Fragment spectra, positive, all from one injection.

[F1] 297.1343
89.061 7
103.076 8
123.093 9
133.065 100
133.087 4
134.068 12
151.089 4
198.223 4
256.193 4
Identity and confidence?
C15H21O6+; most likely C15H20O6 as [M+H]+. No structure assigned. Eluted at 4.6 min.
Annotated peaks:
89.061 = C4H9O2+
103.076 = C5H11O2+
133.065 = C9H9O+

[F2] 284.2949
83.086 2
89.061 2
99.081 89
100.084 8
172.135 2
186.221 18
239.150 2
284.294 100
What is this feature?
C18H38NO+; most likely C18H37NO as [M+H]+. No structure assigned. Eluted at 4.7 min.
Annotated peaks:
99.081 = C6H11O+
186.221 = C12H28N+ (C6H10O lost)
284.294 = C18H38NO+ precursor

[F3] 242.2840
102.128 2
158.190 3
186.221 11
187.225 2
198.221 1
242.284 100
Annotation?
The ion is C16H36N+. Eluted at 4.8 min.
Annotated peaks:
102.128 = C6H16N+
158.190 = C10H24N+ (C6H12 lost)
186.221 = C12H28N+ (C4H8 lost)
198.221 = C13H28N+ (C3H8 lost)
242.284 = C16H36N+ precursor

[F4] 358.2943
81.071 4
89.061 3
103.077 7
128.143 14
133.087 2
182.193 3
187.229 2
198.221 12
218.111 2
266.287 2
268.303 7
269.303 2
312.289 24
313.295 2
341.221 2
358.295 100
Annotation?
The ion is C20H40NO4+. Eluted at 4.9 min.
Annotated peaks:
81.071 = C6H9+
103.077 = C5H11O2+
128.143 = C8H18N+
198.221 = C13H28N+
266.287 = C18H36N+ (C2H4O4 lost)
268.303 = C18H38N+ (C2H2O4 lost)
312.289 = C19H38NO2+ (CH2O2 lost)
358.295 = C20H40NO4+ precursor

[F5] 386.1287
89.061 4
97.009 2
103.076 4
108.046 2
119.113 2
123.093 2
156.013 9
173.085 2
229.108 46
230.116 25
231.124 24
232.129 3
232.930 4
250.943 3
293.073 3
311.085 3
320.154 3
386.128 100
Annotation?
C18H20N5O3S+; most likely C18H19N5O3S as [M+H]+. No structure assigned. Eluted at 5.0 min.
Chance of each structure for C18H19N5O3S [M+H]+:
Nc1ccc(S(=O)(=O)Nc2nc3ccccc3nc2N2CCOCC2)cc1, p=11%
none of these, p=89%
Annotated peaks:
103.076 = C5H11O2+
108.046 = C6H6NO+
123.093 = C7H11N2+
173.085 = C6H13N4S+
229.108 = C12H13N4O+
230.116 = C12H14N4O+•
231.124 = C12H15N4O+
293.073 = C12H13N4O3S+ (C6H7N lost)
311.085 = C17H15N2O2S+ (CH5N3O lost)
320.154 = C18H18N5O+ (H2O2S lost)
386.128 = C18H20N5O3S+ precursor

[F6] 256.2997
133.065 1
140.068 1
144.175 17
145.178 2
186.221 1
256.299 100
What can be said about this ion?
The ion is C17H38N+. Likely class: Organonitrogen compounds. Eluted at 5.1 min.
Annotated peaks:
144.175 = C9H22N+
256.299 = C17H38N+ precursor

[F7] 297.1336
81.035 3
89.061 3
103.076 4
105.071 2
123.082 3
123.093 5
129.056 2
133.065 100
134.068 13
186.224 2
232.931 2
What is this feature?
C15H21O6+; most likely C15H20O6 as [M+H]+. No structure assigned. Eluted at 5.1 min.
Annotated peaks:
103.076 = C5H11O2+
133.065 = C9H9O+

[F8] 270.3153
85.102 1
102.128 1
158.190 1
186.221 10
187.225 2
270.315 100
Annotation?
The ion is C18H40N+. Likely class: Organonitrogen compounds. Eluted at 5.2 min.
Annotated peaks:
85.102 = C6H13+
102.128 = C6H16N+
158.190 = C10H24N+
186.221 = C12H28N+ (C6H12 lost)
270.315 = C18H40N+ precursor

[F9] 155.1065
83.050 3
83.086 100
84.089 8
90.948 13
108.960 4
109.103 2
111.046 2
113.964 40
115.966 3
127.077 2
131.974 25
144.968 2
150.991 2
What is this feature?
The ion is C9H15O2+. Eluted at 5.3 min.
Chance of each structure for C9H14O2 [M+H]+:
[(E)-hex-3-enyl] prop-2-enoate, C=CC(=O)OCCC=CCC, p=21%
none of these, p=79%
Annotated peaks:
83.086 = C6H11+ (C3H4O2 lost)

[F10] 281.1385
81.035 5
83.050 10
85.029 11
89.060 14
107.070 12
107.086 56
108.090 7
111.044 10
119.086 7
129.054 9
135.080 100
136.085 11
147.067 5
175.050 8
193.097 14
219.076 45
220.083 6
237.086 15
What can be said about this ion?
The ion is C15H21O5+. Eluted at 5.3 min.
Chance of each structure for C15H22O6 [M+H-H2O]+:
Cc1ccc(C2OC(CO)C(O)C(C(O)CO)O2)cc1C, p=9%
Cc1ccc(C2OCC(O)C(C(O)C(O)CO)O2)c(C)c1, p=5%
none of these, p=86%
Annotated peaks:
81.035 = C5H5O+
83.050 = C5H7O+
85.029 = C4H5O2+
89.060 = C4H9O2+
107.070 = C4H11O3+
107.086 = C8H11+
111.044 = C6H7O2+
119.086 = C9H11+
129.054 = C6H9O3+
135.080 = C9H11O+

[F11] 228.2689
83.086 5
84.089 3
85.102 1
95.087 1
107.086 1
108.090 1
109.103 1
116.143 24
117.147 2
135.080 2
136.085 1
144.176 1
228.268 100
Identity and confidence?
The ion is C15H34N+. Likely class: Organonitrogen compounds. Eluted at 5.4 min.
Annotated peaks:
83.086 = C6H11+
116.143 = C7H18N+
228.268 = C15H34N+ precursor

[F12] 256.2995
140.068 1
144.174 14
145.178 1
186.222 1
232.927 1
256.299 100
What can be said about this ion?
The ion is C17H38N+. Likely class: Organonitrogen compounds. Eluted at 5.4 min.
Annotated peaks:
144.174 = C9H22N+
186.222 = C12H28N+ (C5H10 lost)
256.299 = C17H38N+ precursor

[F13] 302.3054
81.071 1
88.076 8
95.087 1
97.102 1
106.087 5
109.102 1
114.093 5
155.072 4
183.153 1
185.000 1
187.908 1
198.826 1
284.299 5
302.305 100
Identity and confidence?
The ion is C18H40NO2+. Eluted at 5.5 min.
Annotated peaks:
81.071 = C6H9+
95.087 = C7H11+
97.102 = C7H13+
109.102 = C8H13+
302.305 = C18H40NO2+ precursor

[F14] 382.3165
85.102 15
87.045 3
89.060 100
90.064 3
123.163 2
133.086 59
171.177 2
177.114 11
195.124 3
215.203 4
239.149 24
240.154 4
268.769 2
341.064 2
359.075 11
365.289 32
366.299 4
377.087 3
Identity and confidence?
C19H44NO6+; most likely C19H40O6 as [M+NH4]+. No structure assigned. Likely class: Organooxygen compounds. Eluted at 5.7 min.
Chance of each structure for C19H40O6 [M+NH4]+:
3,6,9,12,15-Pentaoxatetracosan-1-ol, CCCCCCCCCOCCOCCOCCOCCOCCO, p=30%
CC(C)CCCCCCOCCOCCOCCOCCOCCO, p=5%
CCCCCC(C)CCOCCOCCOCCOCCOCCO, p=3%
none of these, p=62%
Annotated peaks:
85.102 = C6H13+
89.060 = C4H9O2+
133.086 = C6H13O3+
177.114 = C8H17O4+
239.149 = C10H23O6+
365.289 = C19H41O6+ (NH3 lost)

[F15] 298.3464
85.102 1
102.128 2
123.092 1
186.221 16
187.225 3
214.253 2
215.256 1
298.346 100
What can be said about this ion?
The ion is C20H44N+. Eluted at 5.8 min.
Annotated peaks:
85.102 = C6H13+
102.128 = C6H16N+
186.221 = C12H28N+
214.253 = C14H32N+ (C6H12 lost)
298.346 = C20H44N+ precursor

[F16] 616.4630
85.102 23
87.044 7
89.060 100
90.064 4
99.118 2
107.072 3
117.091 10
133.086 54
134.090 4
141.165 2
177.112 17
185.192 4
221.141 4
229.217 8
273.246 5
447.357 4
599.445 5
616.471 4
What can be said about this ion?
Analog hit: Polidocanol | CCCCCCCCCCCCOCCOCCOCCOCCOCCOCCOCCOCCOCCO | [M+NH4]+ | delta +15.9949 | +O. Likely C30H62O11, observed as [M+NH4]+. Probably an extra oxygen (hydroxylated or oxidized form); the site is not known. The link is tentative. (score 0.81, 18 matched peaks). Eluted at 6.0 min.
Annotated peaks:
85.102 = C6H13+
87.044 = C4H7O2+
89.060 = C4H9O2+
99.118 = C7H15+
107.072 = C4H11O3+
117.091 = C6H13O2+
133.086 = C6H13O3+
177.112 = C8H17O4+
185.192 = C12H25O+
221.141 = C10H21O5+
229.217 = C14H29O2+
616.471 = C30H66NO11+ precursor

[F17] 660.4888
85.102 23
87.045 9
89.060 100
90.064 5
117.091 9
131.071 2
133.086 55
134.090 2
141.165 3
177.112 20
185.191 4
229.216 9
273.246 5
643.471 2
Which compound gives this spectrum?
C32H70NO12+; most likely C32H66O12 as [M+NH4]+. No structure assigned. Likely class: Organooxygen compounds. Eluted at 6.0 min.
Chance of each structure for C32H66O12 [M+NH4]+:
CCCCCCCCCCOCCOCCOCCOCCOCCOCCOCCOCCOCCOCCOCCO, p=47%
none of these, p=53%
Annotated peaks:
85.102 = C6H13+
87.045 = C4H7O2+
89.060 = C4H9O2+
117.091 = C6H13O2+
133.086 = C6H13O3+
177.112 = C8H17O4+
229.216 = C14H29O2+

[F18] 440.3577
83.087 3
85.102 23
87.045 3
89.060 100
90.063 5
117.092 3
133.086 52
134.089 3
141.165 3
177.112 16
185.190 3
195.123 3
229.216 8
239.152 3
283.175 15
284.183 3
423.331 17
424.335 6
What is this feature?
C22H50NO7+; most likely C22H46O7 as [M+NH4]+. No structure assigned. Likely class: Organooxygen compounds. Eluted at 6.1 min.
Chance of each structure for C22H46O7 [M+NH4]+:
CCCCCCCCCCOCCOCCOCCOCCOCCOCCO, p=45%
CC(C)CCCCCCCOCCOCCOCCOCCOCCOCCO, p=6%
none of these, p=49%
Annotated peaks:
85.102 = C6H13+
89.060 = C4H9O2+
133.086 = C6H13O3+
177.112 = C8H17O4+
229.216 = C14H29O2+
283.175 = C12H27O7+
423.331 = C22H47O7+ (NH3 lost)

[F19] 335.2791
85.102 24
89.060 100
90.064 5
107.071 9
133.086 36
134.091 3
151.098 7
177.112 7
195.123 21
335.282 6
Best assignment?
C18H39O5+; most likely C18H38O5 as [M+H]+. No structure assigned. Eluted at 6.1 min.
Chance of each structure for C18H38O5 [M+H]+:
2-[2-[2-(2-decoxyethoxy)ethoxy]ethoxy]ethanol, CCCCCCCCCCOCCOCCOCCOCCO, p=30%
2-[2-[2-[2-(3-methylnonoxy)ethoxy]ethoxy]ethoxy]ethanol, CCCCCCC(C)CCOCCOCCOCCOCCO, p=7%
2-[2-[2-[2-(8-methylnonoxy)ethoxy]ethoxy]ethoxy]ethanol, CC(C)CCCCCCCOCCOCCOCCOCCO, p=6%
2-[2-[2-[2-(7-methylnonoxy)ethoxy]ethoxy]ethoxy]ethanol, CCC(C)CCCCCCOCCOCCOCCOCCO, p=3%
none of these, p=54%
Annotated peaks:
85.102 = C6H13+
107.071 = C4H11O3+
151.098 = C6H15O4+
195.123 = C8H19O5+
335.282 = C18H39O5+ precursor

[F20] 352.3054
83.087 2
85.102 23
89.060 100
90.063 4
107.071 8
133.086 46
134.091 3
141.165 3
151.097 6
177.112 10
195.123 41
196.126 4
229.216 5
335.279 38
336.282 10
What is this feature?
C18H42NO5+; most likely C18H38O5 as [M+NH4]+. No structure assigned. Eluted at 6.1 min.
Chance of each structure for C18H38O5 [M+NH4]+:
2-[2-[2-(2-decoxyethoxy)ethoxy]ethoxy]ethanol, CCCCCCCCCCOCCOCCOCCOCCO, p=37%
2-[2-[2-[2-(8-methylnonoxy)ethoxy]ethoxy]ethoxy]ethanol, CC(C)CCCCCCCOCCOCCOCCOCCO, p=5%
none of these, p=58%
Annotated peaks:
85.102 = C6H13+
107.071 = C4H11O3+
151.097 = C6H15O4+
195.123 = C8H19O5+
335.279 = C18H39O5+ (NH3 lost)

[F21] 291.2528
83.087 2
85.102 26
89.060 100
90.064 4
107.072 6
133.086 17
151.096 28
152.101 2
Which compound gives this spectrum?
C16H35O4+; most likely C16H34O4 as [M+H]+. No structure assigned. Eluted at 6.1 min.
Chance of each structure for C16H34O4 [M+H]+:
2-[2-(2-decoxyethoxy)ethoxy]ethanol, CCCCCCCCCCOCCOCCOCCO, p=30%
2-[2-[2-(8-methylnonoxy)ethoxy]ethoxy]ethanol, CC(C)CCCCCCCOCCOCCOCCO, p=16%
2-[2-[2-(7-methylnonoxy)ethoxy]ethoxy]ethanol, CCC(C)CCCCCCOCCOCCOCCO, p=6%
2-[2-[2-(3-methylnonoxy)ethoxy]ethoxy]ethanol, CCCCCCC(C)CCOCCOCCOCCO, p=6%
none of these, p=42%
Annotated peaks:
85.102 = C6H13+
107.072 = C4H11O3+
151.096 = C6H15O4+

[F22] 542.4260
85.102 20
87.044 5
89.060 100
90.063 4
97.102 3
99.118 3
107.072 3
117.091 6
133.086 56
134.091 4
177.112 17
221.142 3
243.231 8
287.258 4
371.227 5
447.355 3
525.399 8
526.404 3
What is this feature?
Level 3: related to the [M+NH4]+ ion of Polidocanol, CCCCCCCCCCCCOCCOCCOCCOCCOCCOCCOCCOCCOCCO, with -C3H6O (-58.0419 Da). So [M+NH4]+ of C27H56O9. Treat the relationship as a lead only. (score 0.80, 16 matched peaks). Eluted at 6.5 min.
Annotated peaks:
85.102 = C6H13+
87.044 = C4H7O2+
89.060 = C4H9O2+
97.102 = C7H13+
99.118 = C7H15+
107.072 = C4H11O3+
117.091 = C6H13O2+
133.086 = C6H13O3+
177.112 = C8H17O4+
243.231 = C15H31O2+
371.227 = C16H35O9+
525.399 = C27H57O9+ (NH3 lost)

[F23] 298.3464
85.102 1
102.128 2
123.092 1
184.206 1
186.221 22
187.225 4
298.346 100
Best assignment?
The ion is C20H44N+. Eluted at 6.5 min.
Annotated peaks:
102.128 = C6H16N+
186.221 = C12H28N+
298.346 = C20H44N+ precursor

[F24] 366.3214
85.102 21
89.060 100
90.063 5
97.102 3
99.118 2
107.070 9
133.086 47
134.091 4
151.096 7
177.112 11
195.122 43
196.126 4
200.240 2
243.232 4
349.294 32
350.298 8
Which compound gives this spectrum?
C19H44NO5+; most likely C19H40O5 as [M+NH4]+. No structure assigned. Eluted at 6.5 min.
Chance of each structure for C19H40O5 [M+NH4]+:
2-[2-[2-(2-undecoxyethoxy)ethoxy]ethoxy]ethanol, CCCCCCCCCCCOCCOCCOCCOCCO, p=49%
none of these, p=51%
Annotated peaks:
85.102 = C6H13+
107.070 = C4H11O3+
151.096 = C6H15O4+
195.122 = C8H19O5+
349.294 = C19H41O5+ (NH3 lost)

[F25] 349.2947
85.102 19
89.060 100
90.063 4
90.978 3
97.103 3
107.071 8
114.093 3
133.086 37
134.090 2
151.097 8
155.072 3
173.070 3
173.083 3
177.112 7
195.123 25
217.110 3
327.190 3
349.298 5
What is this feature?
C19H41O5+; most likely C19H40O5 as [M+H]+. No structure assigned. Eluted at 6.6 min.
Chance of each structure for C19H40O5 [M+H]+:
2-[2-[2-(2-undecoxyethoxy)ethoxy]ethoxy]ethanol, CCCCCCCCCCCOCCOCCOCCOCCO, p=43%
2-[2-[2-[2-(3-methyldecoxy)ethoxy]ethoxy]ethoxy]ethanol, CCCCCCCC(C)CCOCCOCCOCCOCCO, p=6%
2-[2-[2-[2-(2-methyldecoxy)ethoxy]ethoxy]ethoxy]ethanol, CCCCCCCCC(C)COCCOCCOCCOCCO, p=5%
2-[2-[2-[2-(9-methyldecoxy)ethoxy]ethoxy]ethoxy]ethanol, CC(C)CCCCCCCCOCCOCCOCCOCCO, p=4%
2-[2-[2-[2-(4-methyldecoxy)ethoxy]ethoxy]ethoxy]ethanol, CCCCCCC(C)CCCOCCOCCOCCOCCO, p=3%
none of these, p=39%
Annotated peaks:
85.102 = C6H13+
107.071 = C4H11O3+
151.097 = C6H15O4+
195.123 = C8H19O5+
349.298 = C19H41O5+ precursor

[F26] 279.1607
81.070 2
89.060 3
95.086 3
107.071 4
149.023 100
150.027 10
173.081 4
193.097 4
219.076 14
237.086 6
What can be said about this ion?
C16H23O4+; most likely C16H22O4 as [M+H]+. No structure assigned. Eluted at 6.8 min.
Chance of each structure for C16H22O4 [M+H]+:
Dibutyl phthalate, CCCCOC(=O)c1ccccc1C(=O)OCCCC, p=6%
Diisobutyl phthalate, CC(C)COC(=O)c1ccccc1C(=O)OCC(C)C, p=6%
none of these, p=88%
Annotated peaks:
149.023 = C8H5O3+
173.081 = C8H13O4+

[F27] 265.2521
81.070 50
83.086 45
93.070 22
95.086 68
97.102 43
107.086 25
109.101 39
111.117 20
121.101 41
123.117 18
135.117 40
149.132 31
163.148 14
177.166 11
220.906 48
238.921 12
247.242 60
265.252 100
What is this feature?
The ion is C18H33O+. Eluted at 6.8 min.
Annotated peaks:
81.070 = C6H9+
83.086 = C6H11+
93.070 = C7H9+
95.086 = C7H11+
97.102 = C7H13+
107.086 = C8H11+
109.101 = C8H13+
111.117 = C8H15+
121.101 = C9H13+
123.117 = C9H15+
135.117 = C10H15+
149.132 = C11H17+
163.148 = C12H19+
247.242 = C18H31+ (H2O lost)
265.252 = C18H33O+ precursor

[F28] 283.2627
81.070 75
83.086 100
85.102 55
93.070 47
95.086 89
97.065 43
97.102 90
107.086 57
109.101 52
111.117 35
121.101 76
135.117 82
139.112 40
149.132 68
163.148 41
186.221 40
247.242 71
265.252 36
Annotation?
The ion is C18H35O2+. Eluted at 6.9 min.
Annotated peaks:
81.070 = C6H9+
83.086 = C6H11+
85.102 = C6H13+
93.070 = C7H9+
95.086 = C7H11+
97.065 = C6H9O+
97.102 = C7H13+
107.086 = C8H11+
109.101 = C8H13+
111.117 = C8H15+
121.101 = C9H13+
135.117 = C10H15+
139.112 = C9H15O+
149.132 = C11H17+
247.242 = C18H31+ (2 H2O lost)
265.252 = C18H33O+ (H2O lost)

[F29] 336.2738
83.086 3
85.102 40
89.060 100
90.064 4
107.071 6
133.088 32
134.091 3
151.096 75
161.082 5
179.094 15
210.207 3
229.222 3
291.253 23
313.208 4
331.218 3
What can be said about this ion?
C17H38NO5+; most likely C17H34O5 as [M+NH4]+. No structure assigned. Likely class: Carboxylic acids and derivatives. Eluted at 7.0 min.
Chance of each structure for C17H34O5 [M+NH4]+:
CCCCCCCCCCOCCOCCOCCOC=O (in silico), p=17%
none of these, p=83%
Annotated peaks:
85.102 = C6H13+
107.071 = C4H11O3+
151.096 = C6H15O4+
161.082 = C7H13O4+
291.253 = C16H35O4+ (CH3NO lost)

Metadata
Organism or sample type: Homo sapiens
Instrument: Q Exactive
Study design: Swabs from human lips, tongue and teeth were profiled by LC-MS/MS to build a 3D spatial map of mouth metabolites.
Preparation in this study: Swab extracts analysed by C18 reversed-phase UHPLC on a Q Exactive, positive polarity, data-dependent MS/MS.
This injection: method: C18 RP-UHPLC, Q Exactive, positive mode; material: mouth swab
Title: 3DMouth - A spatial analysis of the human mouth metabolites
